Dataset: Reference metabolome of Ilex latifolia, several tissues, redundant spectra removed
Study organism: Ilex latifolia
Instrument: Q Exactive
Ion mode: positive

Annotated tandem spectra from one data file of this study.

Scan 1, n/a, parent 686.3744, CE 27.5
489.2847(100) C28H41O7+;
281.1746(43) C16H25O4+;
93.0704(42) C7H9+;
79.0549(42) C6H7+;
283.1538(37) C15H23O5+;
91.0547(34) C7H7+;
67.0551(23) C5H7+;
81.0706(22) C6H9+;
105.0704(21) C8H9+;
207.1380(17) C13H19O2+;
119.0857(17) C9H11+;
147.1168(16) C11H15+;
95.0860(14) C7H11+;
55.0551(13) C4H7+;
171.1168(12) C13H15+;
83.0497(11) C5H7O+;
95.0496(11) C6H7O+;
107.0860(11) C8H11+
Assignment: Likely formula C34H52O13 ([M+NH4]+, ion C34H56NO13+). (p = 0.91)

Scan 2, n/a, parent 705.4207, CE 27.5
543.3680(100) C33H51O6+;
67.0550(30) C5H7+;
91.0548(26) C7H7+;
81.0705(24) C6H9+;
79.0549(21) C6H7+;
81.0341(20) C5H5O+;
105.0702(20) C8H9+;
525.3574(19) C33H49O5+;
93.0705(19) C7H9+;
55.0551(17) C4H7+;
131.0858(16) C10H11+;
119.0859(15) C9H11+;
95.0862(14) C7H11+;
85.0290(13) C4H5O2+;
145.1012(13) C11H13+;
159.1169(11) C12H15+;
95.0497(11) C6H7O+;
107.0859(11) C8H11+
Assignment: Composition C39H61O11+; not identified further. (p = 0.96)

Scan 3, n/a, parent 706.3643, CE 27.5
509.2749(100) C27H41O9+;
299.1489(60) C15H23O6+;
211.1329(45) C12H19O3+;
81.0342(44) C5H5O+;
285.1695(42) C15H25O5+;
91.0548(34) C7H7+;
133.1012(31) C10H13+;
193.1224(28) C12H17O2+;
81.0706(25) C6H9+;
85.0291(23) C4H5O2+;
105.0704(23) C8H9+;
67.0550(22) C5H7+;
83.0862(21) C6H11+;
267.1590(20) C15H23O4+;
79.0549(19) C6H7+;
119.0857(18) C9H11+;
95.0496(18) C6H7O+;
491.2633(17)
Assignment: Likely formula C33H52O15 ([M+NH4]+, ion C33H56NO15+). (p = 0.98)

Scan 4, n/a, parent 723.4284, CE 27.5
723.4289(100) C37H64NaO12+ precursor;
467.1890(10) C21H32NaO10+;
249.1099(9) C12H18NaO4+;
497.3093(5) C25H46NaO8+;
61.0293(4) C2H5O2+;
95.0861(4) C7H11+;
163.1119(4) C11H15O+;
57.0707(4) C4H9+;
73.0291(4) C3H5O2+;
85.0292(4) C4H5O2+;
97.0288(4) C5H5O2+;
81.0705(3) C6H9+;
135.1172(3) C10H15+;
227.1278(3) C12H19O4+;
67.0551(2) C5H7+;
69.0342(2) C4H5O+;
243.0841(2) C9H16NaO6+;
107.0860(2) C8H11+
Assignment: Likely formula C37H64O12 ([M+Na]+, ion C37H64NaO12+). (p = 0.95)

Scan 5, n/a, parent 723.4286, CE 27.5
723.4287(100) C37H64NaO12+ precursor;
467.1891(10) C21H32NaO10+;
249.1101(10) C12H18NaO4+;
497.3088(6) C25H46NaO8+;
95.0861(4) C7H11+;
61.0293(4) C2H5O2+;
97.0290(4) C5H5O2+;
57.0707(3) C4H9+;
163.1120(3) C11H15O+;
73.0292(3) C3H5O2+;
85.0291(3) C4H5O2+;
227.1283(3) C12H19O4+;
135.1168(3) C10H15+;
69.0342(2) C4H5O+;
91.0397(2) C3H7O3+;
81.0705(2) C6H9+;
67.0552(2) C5H7+;
243.0840(2) C9H16NaO6+
Assignment: Likely formula C37H64O12 ([M+Na]+, ion C37H64NaO12+). (p = 0.95)

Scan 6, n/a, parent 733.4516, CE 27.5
191.1796(100) C14H23+;
85.0291(88) C4H5O2+;
201.1638(55) C15H21+;
71.0500(54) C4H7O+;
437.3415(38) C30H45O2+;
95.0861(35) C7H11+;
247.1689(31) C16H23O2+;
129.0551(28) C6H9O3+;
119.0858(27) C9H11+;
121.1013(24) C9H13+;
107.0859(23) C8H11+;
133.1013(23) C10H13+;
203.1798(23) C15H23+;
97.0289(20) C5H5O2+;
135.1170(19) C10H15+;
93.0706(19) C7H9+;
109.1017(18) C8H13+;
189.1640(17) C14H21+
Assignment: Likely formula C41H64O11 ([M+H]+, ion C41H65O11+). Class: Prenol lipids. (p = 0.92)

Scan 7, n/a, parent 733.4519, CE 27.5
85.0291(100) C4H5O2+;
191.1795(98) C14H23+;
71.0499(55) C4H7O+;
201.1640(54) C15H21+;
437.3419(38) C30H45O2+;
247.1696(35) C16H23O2+;
95.0859(32) C7H11+;
119.0860(31) C9H11+;
121.1015(27) C9H13+;
107.0860(27) C8H11+;
129.0548(27) C6H9O3+;
133.1014(22) C10H13+;
203.1792(21) C15H23+;
189.1639(21) C14H21+;
109.1016(21) C8H13+;
105.0702(19) C8H9+;
145.1015(19) C11H13+;
115.0393(18) C5H7O3+
Assignment: Likely formula C41H64O11 ([M+H]+, ion C41H65O11+). Class: Prenol lipids. (p = 0.93)

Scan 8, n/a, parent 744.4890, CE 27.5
283.1540(100) C15H23O5+;
339.2895(73) C21H39O3+;
547.3994(47) C33H55O6+;
93.0705(23) C7H9+;
81.0706(22) C6H9+;
55.0551(20) C4H7+;
69.0707(20) C5H9+;
83.0863(18) C6H11+;
95.0861(17) C7H11+;
67.0551(16) C5H7+;
79.0550(15) C6H7+;
163.1120(12) C11H15O+;
121.1016(11) C9H13+;
135.1168(10) C10H15+;
57.0344(10) C3H5O+;
107.0859(10) C8H11+;
145.1010(9) C11H13+;
97.1019(8) C7H13+
Assignment: Likely formula C39H66O12 ([M+NH4]+, ion C39H70NO12+). (p = 0.93)

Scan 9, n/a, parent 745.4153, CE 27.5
85.0291(100) C4H5O2+;
433.3105(85) C30H41O2+;
451.3206(79) C30H43O3+;
119.0859(42) C9H11+;
97.0289(42) C5H5O2+;
69.0343(37) C4H5O+;
107.0860(35) C8H11+;
95.0860(27) C7H11+;
257.1537(27) C17H21O2+;
121.1014(26) C9H13+;
105.0702(25) C8H9+;
93.0704(25) C7H9+;
145.1012(24) C11H13+;
745.4217(23) C41H61O12+ precursor;
145.0496(22) C6H9O4+;
641.3159(22);
253.1955(21) C19H25+;
159.1169(21) C12H15+
Assignment: Composition C41H61O12+; not identified further. (p = 0.95)

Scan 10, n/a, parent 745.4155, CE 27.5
85.0291(100) C4H5O2+;
433.3105(91) C30H41O2+;
451.3210(73) C30H43O3+;
97.0290(39) C5H5O2+;
119.0858(37) C9H11+;
69.0343(34) C4H5O+;
107.0860(33) C8H11+;
95.0861(30) C7H11+;
145.1013(28) C11H13+;
745.4200(27) C41H61O12+ precursor;
257.1542(26) C17H21O2+;
121.1015(24) C9H13+;
105.0703(24) C8H9+;
93.0704(24) C7H9+;
253.1950(23) C19H25+;
81.0706(21) C6H9+;
145.0498(21) C6H9O4+;
159.1170(21) C12H15+
Assignment: Composition C41H61O12+; not identified further. (p = 0.95)

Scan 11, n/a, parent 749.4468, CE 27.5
85.0290(100) C4H5O2+;
435.3257(65) C30H43O2+;
453.3362(54) C30H45O3+;
201.1638(45) C15H21+;
71.0499(39) C4H7O+;
115.0392(36) C5H7O3+;
119.0858(34) C9H11+;
407.3307(34) C29H43O+;
95.0860(32) C7H11+;
107.0859(31) C8H11+;
129.0547(27) C6H9O3+;
81.0705(25) C6H9+;
145.1012(24) C11H13+;
105.0702(24) C8H9+;
97.0289(24) C5H5O2+;
147.1168(22) C11H15+;
189.1639(22);
69.0343(22) C4H5O+
Assignment: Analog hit: Pulchinenoside A | C=C(C)C1CCC2(C(=O)O)CCC3(C)C(CCC4C5(C)CCC(OC6OCC(O)C(O)C6OC6OC(C)C(O)C(O)C6O)C(C)(CO)C5CCC43C)C12 | [M+H]+ | delta -2.0157 | -H2. Formula C41H64O12, [M+H]+. The link is tentative.

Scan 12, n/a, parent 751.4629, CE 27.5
85.0291(100) C4H5O2+;
437.3416(91) C30H45O2+;
95.0861(47) C7H11+;
71.0499(42) C4H7O+;
177.1642(38) C13H21+;
81.0706(36) C6H9+;
107.0859(36) C8H11+;
109.1015(28) C8H13+;
115.0393(28) C5H7O3+;
97.0289(28) C5H5O2+;
121.1017(28) C9H13+;
149.1326(25) C11H17+;
93.0705(24) C7H9+;
129.0546(24) C6H9O3+;
409.3472(22) C29H45O+;
203.1793(19) C15H23+;
105.0705(18) C8H9+;
147.0652(17) C6H11O4+
Assignment: Likely formula C41H66O12 ([M+H]+, ion C41H67O12+). Class: Prenol lipids. (p = 0.96)

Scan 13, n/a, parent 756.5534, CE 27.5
184.0734(100) C5H15NO4P+;
86.0970(32) C5H12N+;
125.0000(21) C2H6O4P+;
60.0816(6) C3H10N+;
71.0737(4);
98.9846(4);
104.1075(2);
756.5523(2) C42H79NO8P+ precursor
Assignment: Lipid: PC 34:3 (C42H78NO8P, [M+H]+).

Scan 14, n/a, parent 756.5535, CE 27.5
184.0734(100) C5H15NO4P+;
86.0971(32) C5H12N+;
125.0001(22) C2H6O4P+;
60.0816(7) C3H10N+;
98.9847(4);
71.0738(3);
104.1074(2)
Assignment: [M+H]+ of PC 34:3, C42H78NO8P (rule-based lipid annotation).

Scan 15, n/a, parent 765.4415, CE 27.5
435.3260(100) C30H43O2+;
453.3370(83) C30H45O3+;
201.1638(64) C15H21+;
119.0858(54) C9H11+;
407.3319(54) C29H43O+;
95.0860(53) C7H11+;
85.0291(44) C4H5O2+;
107.0860(40) C8H11+;
159.1170(37) C12H15+;
189.1637(36) C14H21+;
147.1169(35) C11H15+;
175.1482(35) C13H19+;
133.1013(33) C10H13+;
121.1016(33) C9H13+;
109.1014(32) C8H13+;
145.1015(32) C11H13+;
81.0706(32) C6H9+;
161.1329(31) C12H17+
Assignment: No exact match. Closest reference: Cauloside C, CC1(C)CCC2(C(=O)O)CCC3(C)C(=CCC4C5(C)CCC(OC6OCC(O)C(O)C6OC6OC(CO)C(O)C(O)C6O)C(C)(CO)C5CCC43C)C2C1 ([M+H]+ 767.4576), shifted by -2.0157 (-H2). Likely C41H64O13, observed as [M+H]+. The formula is firmer than the structure.

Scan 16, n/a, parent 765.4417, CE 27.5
435.3263(100) C30H43O2+;
453.3368(80) C30H45O3+;
201.1638(79) C15H21+;
119.0858(76) C9H11+;
85.0291(71) C4H5O2+;
95.0862(70) C7H11+;
407.3313(61) C29H43O+;
107.0860(54) C8H11+;
145.1013(53) C11H13+;
105.0703(52) C8H9+;
109.1016(49) C8H13+;
189.1638(47) C14H21+;
81.0706(45) C6H9+;
149.1326(44) C11H17+;
175.1481(40) C13H19+;
97.0289(40) C5H5O2+;
187.1483(39) C14H19+;
147.1169(39) C11H15+
Assignment: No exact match. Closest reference: Cauloside C, CC1(C)CCC2(C(=O)O)CCC3(C)C(=CCC4C5(C)CCC(OC6OCC(O)C(O)C6OC6OC(CO)C(O)C(O)C6O)C(C)(CO)C5CCC43C)C2C1 ([M+H]+ 767.4576), shifted by -2.0157 (-H2). So [M+H]+ of C41H64O13. The link is tentative.

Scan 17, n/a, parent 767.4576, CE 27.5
437.3417(100) C30H45O2+;
95.0861(64) C7H11+;
81.0707(47) C6H9+;
177.1640(42) C13H21+;
149.1324(39) C11H17+;
107.0860(37) C8H11+;
85.0291(36) C4H5O2+;
109.1016(33) C8H13+;
121.1017(29) C9H13+;
93.0704(28) C7H9+;
97.0290(23) C5H5O2+;
409.3488(22);
133.1017(20) C10H13+;
67.0550(17) C5H7+;
105.0701(16) C8H9+;
203.1795(16) C15H23+;
79.0548(15) C6H7+;
135.1167(15) C10H15+
Assignment: Likely formula C41H66O13 ([M+H]+, ion C41H67O13+). (p = 0.91).
Candidates for C41H66O13 [M+H]+, with the chance of each: CC1(C)CCC2(C(=O)OC3OC(COC4OCC(O)C(O)C4O)C(O)C(O)C3O)CCC3(C)C(=CCC4C5(C)CCC(O)C(C)(CO)C5CCC43C)C2C1 (in silico) 0.09; 3-Ara-28-Glu Hederagenin, CC1(C)CCC2(C(=O)OC3OC(CO)C(O)C(O)C3O)CCC3(C)C(=CCC4C5(C)CCC(OC6OCC(O)C(O)C6O)C(C)(CO)C5CCC43C)C2C1 0.06; Cauloside C, CC1(C)CCC2(C(=O)O)CCC3(C)C(=CCC4C5(C)CCC(OC6OCC(O)C(O)C6OC6OC(CO)C(O)C(O)C6O)C(C)(CO)C5CCC43C)C2C1 0.06; Ilexoside D, CC1CCC2(C(=O)O)CCC3(C)C(=CCC4C5(C)CCC(OC6OCC(O)C(O)C6OC6OC(CO)C(O)C(O)C6O)C(C)(C)C5CCC43C)C2C1(C)O 0.04; none of these 0.75

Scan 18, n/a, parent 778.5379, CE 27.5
184.0734(100) C5H15NO4P+;
86.0971(32) C5H12N+;
125.0001(23) C2H6O4P+;
60.0816(7) C3H10N+;
98.9847(4) H4O4P+;
71.0738(4);
104.1075(2)
Assignment: Lipid: PC 36:6 (C44H76NO8P, [M+H]+).

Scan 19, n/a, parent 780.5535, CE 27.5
184.0734(100) C5H15NO4P+;
86.0971(34) C5H12N+;
125.0001(24) C2H6O4P+;
60.0817(7) C3H10N+;
71.0738(4);
98.9847(4) H4O4P+;
104.1075(2)
Assignment: phosphatidylcholine; PC 36:5; C44H78NO8P; [M+H]+. Only the total of carbons and double bonds is known.

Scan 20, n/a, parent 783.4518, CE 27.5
435.3259(100) C30H43O2+;
453.3366(79) C30H45O3+;
119.0857(68) C9H11+;
85.0290(63) C4H5O2+;
107.0860(55) C8H11+;
95.0860(54) C7H11+;
201.1637(54) C15H21+;
105.0703(50) C8H9+;
81.0705(48) C6H9+;
407.3306(45) C29H43O+;
109.1017(43) C8H13+;
149.1326(42) C11H17+;
145.1009(42) C11H13+;
147.1168(42) C11H15+;
93.0705(39) C7H9+;
69.0343(37) C4H5O+;
97.0290(37) C5H5O2+;
133.1012(36) C10H13+
Assignment: Likely formula C41H66O14 ([M+H]+, ion C41H67O14+). Class: Prenol lipids. (p = 0.97)
